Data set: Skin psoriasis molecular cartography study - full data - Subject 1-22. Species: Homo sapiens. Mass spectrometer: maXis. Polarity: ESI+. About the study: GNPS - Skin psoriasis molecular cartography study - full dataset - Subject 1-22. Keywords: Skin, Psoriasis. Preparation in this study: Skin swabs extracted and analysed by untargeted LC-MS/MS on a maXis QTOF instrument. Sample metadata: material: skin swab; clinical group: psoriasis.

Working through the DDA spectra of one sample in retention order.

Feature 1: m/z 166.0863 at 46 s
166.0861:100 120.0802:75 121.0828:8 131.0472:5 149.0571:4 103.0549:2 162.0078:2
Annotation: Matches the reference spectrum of Phenylalanine. Formula C9H11NO2, ion [M+H]+, structure c1ccccc1CC(N)C(=O)O. Regioisomers cannot be ruled out by MS2. (Organic acids and derivatives / Carboxylic acids and derivatives).
Assigned peaks: 103.0549 C8H7+ loss of CH5NO2; 120.0802 C8H10N+ loss of CH2O2; 166.0861 precursor

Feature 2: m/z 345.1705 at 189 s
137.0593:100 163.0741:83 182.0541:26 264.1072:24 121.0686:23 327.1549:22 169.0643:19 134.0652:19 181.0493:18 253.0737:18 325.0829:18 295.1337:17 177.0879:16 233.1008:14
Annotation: Ion formula C20H25O5+; adduct and structure open. Confidence 0.98.
Assigned peaks: 137.0593 C8H9O2+; 163.0741 C10H11O2+ loss of C10H14O3; 169.0643 C12H9O+ loss of C8H16O4; 181.0493 C9H9O4+ loss of C11H16O; 295.1337 C19H19O3+ loss of CH6O2

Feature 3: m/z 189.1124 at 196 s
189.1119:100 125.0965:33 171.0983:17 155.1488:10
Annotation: Ion C9H17O4+, likely [M+H]+ of C9H16O4; structure open. Confidence 0.94.
Structure candidates for C9H16O4 [M+H]+, most likely first: Azelaic acid, O=C(O)CCCCCCCC(=O)O 0.33; 2-pentan-2-ylbutanedioic acid, CCCC(C)C(CC(=O)O)C(=O)O 0.04; not listed 0.63
Assigned peaks: 125.0965 C8H13O+ loss of CH2O2 + H2O; 189.1119 precursor

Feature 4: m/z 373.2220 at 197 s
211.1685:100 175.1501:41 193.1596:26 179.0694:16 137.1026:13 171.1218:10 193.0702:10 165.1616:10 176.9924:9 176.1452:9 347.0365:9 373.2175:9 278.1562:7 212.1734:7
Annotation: Ion C19H33O7+, likely [M+H]+ of C19H32O7; structure open. Confidence 0.92.
Assigned peaks: 179.0694 C10H11O3+ loss of C9H22O4; 193.0702 C7H13O6+ loss of C12H20O; 193.1596 C13H21O+ loss of C6H12O6; 211.1685 C13H23O2+ loss of C6H10O5; 373.2175 precursor

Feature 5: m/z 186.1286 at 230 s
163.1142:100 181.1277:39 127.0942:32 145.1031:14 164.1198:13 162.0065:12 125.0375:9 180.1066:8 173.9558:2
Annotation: Not annotated.

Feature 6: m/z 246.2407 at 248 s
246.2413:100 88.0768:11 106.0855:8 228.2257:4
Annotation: Ion formula C14H32NO2+; adduct and structure open. Confidence 1.00.

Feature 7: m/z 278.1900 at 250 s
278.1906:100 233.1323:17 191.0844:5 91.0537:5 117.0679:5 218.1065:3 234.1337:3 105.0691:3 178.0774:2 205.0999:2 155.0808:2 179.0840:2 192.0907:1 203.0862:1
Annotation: Ion formula C20H24N+; adduct and structure open. Likely class: Dibenzocycloheptenes. Confidence 1.00.
Assigned peaks: 91.0537 C7H7+ loss of C13H17N; 105.0691 C8H9+ loss of C12H15N; 178.0774 C14H10+•; 179.0840 C14H11+ loss of C6H13N; 191.0844 C15H11+ loss of C5H13N; 205.0999 C16H13+ loss of C4H11N; 233.1323 C18H17+ loss of C2H7N; 278.1906 precursor

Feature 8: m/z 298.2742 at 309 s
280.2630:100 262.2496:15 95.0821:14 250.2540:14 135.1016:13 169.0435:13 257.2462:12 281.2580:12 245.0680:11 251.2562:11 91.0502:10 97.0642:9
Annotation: Ion C18H36NO2+, likely [M+H]+ of C18H35NO2; structure open. Confidence 0.97.
Assigned peaks: 97.0642 C6H9O+; 250.2540 C17H32N+ loss of CH4O2; 257.2462 C16H33O2+ loss of C2H3N; 280.2630 C18H34NO+ loss of H2O

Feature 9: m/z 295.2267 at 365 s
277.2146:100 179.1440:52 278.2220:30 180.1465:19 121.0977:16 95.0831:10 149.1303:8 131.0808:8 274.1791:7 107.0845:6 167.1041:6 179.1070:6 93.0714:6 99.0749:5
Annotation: Ion formula C18H31O3+; adduct and structure open. Confidence 1.00.
Assigned peaks: 107.0845 C8H11+ loss of C10H20O3; 179.1070 C11H15O2+ loss of C7H16O; 179.1440 C12H19O+ loss of C6H12O2; 277.2146 C18H29O2+ loss of H2O; 278.2220 C18H30O2+•

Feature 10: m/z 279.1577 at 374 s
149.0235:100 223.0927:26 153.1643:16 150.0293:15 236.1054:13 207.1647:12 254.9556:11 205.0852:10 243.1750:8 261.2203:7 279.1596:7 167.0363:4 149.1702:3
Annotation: Ion C16H23O4+, likely [M+H]+ of C16H22O4; structure open. Likely class: Benzene and substituted derivatives. Confidence 0.90.
Structure candidates for C16H22O4 [M+H]+, most likely first: Dibutyl phthalate, CCCCOC(=O)c1ccccc1C(=O)OCCCC 0.29; Diisobutyl phthalate, CC(C)COC(=O)c1ccccc1C(=O)OCC(C)C 0.10; Dibutyl terephthalate, CCCCOC(=O)c1ccc(C(=O)OCCCC)cc1 0.06; not listed 0.55
Assigned peaks: 149.0235 C8H5O3+ loss of C8H18O; 205.0852 C12H13O3+ loss of C4H10O; 236.1054 C13H16O4+•; 279.1596 precursor

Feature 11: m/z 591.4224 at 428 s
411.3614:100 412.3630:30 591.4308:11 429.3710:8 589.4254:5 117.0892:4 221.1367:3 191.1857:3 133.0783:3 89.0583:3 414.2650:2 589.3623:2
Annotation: Ion C35H59O7+, likely [M+H]+ of C35H58O7; structure open. Confidence 0.92.
Structure candidates for C35H58O7 [M+H]+, most likely first: CCC(CCC(C)C1CCC2C3C(=O)C=C4CC(OC5OC(CO)C(O)C(O)C5O)CCC4(C)C3CCC12C)C(C)C 0.47; not listed 0.53
Assigned peaks: 411.3614 C29H47O+ loss of C6H12O6; 429.3710 C29H49O2+ loss of C6H10O5; 591.4308 precursor

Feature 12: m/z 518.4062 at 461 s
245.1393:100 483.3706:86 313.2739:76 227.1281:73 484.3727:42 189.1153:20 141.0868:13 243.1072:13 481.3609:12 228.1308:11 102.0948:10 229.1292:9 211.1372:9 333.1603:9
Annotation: Ion formula C28H56NO7+; adduct and structure open. Likely class: Glycerolipids. Confidence 1.00.
Assigned peaks: 189.1153 C12H15NO+•; 227.1281 C12H19O4+; 245.1393 C12H21O5+; 313.2739 C19H37O3+; 483.3706 C28H51O6+ loss of H2O + NH3

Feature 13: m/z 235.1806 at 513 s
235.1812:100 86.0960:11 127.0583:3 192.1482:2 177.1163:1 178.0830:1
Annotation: Ion C14H23N2O+, likely [M+H]+ of C14H22N2O; structure open. Likely class: Benzene and substituted derivatives. Confidence 0.92.
Assigned peaks: 86.0960 C5H12N+ loss of C9H11NO; 235.1812 precursor

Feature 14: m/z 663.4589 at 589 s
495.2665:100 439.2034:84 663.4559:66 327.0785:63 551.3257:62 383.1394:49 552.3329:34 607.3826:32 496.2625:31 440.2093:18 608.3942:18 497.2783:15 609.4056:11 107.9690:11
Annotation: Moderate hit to Tris(2,4-di-tert-butylphenyl)phosphate, CC(C)(C)c1ccc(OP(=O)(Oc2ccc(C(C)(C)C)cc2C(C)(C)C)Oc2ccc(C(C)(C)C)cc2C(C)(C)C)c(C(C)(C)C)c1; C42H63O4P as [M+H]+. The formula is firmer than the structure. Compound class: Organic acids and derivatives > Organic phosphoric acids and derivatives.
Assigned peaks: 383.1394 C22H24O4P+; 439.2034 C26H32O4P+; 495.2665 C30H40O4P+ loss of C12H24; 497.2783 C30H42O4P+ loss of C12H22; 551.3257 C34H48O4P+ loss of C8H16; 552.3329 C34H49O4P+•; 608.3942 C38H57O4P+•; 663.4559 precursor
